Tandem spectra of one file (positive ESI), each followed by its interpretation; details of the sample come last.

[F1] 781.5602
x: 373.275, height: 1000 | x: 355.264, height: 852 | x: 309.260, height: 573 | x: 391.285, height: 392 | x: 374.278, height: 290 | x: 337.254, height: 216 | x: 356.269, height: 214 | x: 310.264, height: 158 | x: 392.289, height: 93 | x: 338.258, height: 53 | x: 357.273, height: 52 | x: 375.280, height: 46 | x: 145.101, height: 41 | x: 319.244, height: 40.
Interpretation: The ion is C48H77O8+. RT = 5.7 min.
Annotated peaks: 145.101 C11H13+ | 309.260 C23H33+ | 337.254 C24H33O+ | 355.264 C24H35O2+ | 373.275 C24H37O3+ | 391.285 C24H39O4+

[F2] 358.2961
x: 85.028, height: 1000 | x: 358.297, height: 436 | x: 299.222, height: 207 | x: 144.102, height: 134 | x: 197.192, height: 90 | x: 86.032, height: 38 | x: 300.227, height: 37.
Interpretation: CAR 13:0, C20H39NO4, [M+H]+; acylcarnitine by its class-specific fragments. RT = 5.7 min.
Annotated peaks: 85.028 C4H5O2+ | 144.102 C7H14NO2+ | 197.192 C13H25O+ | 299.222 C17H31O4+ (loss of C3H9N) | 358.297 precursor

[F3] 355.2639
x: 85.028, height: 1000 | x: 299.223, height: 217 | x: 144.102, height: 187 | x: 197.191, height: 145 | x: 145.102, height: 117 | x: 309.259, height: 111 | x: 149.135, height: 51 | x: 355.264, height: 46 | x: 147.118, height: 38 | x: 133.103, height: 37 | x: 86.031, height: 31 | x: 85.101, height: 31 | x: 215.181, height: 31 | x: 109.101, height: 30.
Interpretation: Level 4: C24H35O2+. Co-elutes with F1, which gives this ion as a fragment: possibly formed in the source. RT = 5.7 min.
Annotated peaks: 85.028 C4H5O2+ | 145.102 C11H13+ | 197.191 C13H25O+ | 309.259 C23H33+ (loss of CH2O2) | 355.264 precursor

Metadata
Sample origin: Acinonyx jubatus
Instrument: maXis
Preparation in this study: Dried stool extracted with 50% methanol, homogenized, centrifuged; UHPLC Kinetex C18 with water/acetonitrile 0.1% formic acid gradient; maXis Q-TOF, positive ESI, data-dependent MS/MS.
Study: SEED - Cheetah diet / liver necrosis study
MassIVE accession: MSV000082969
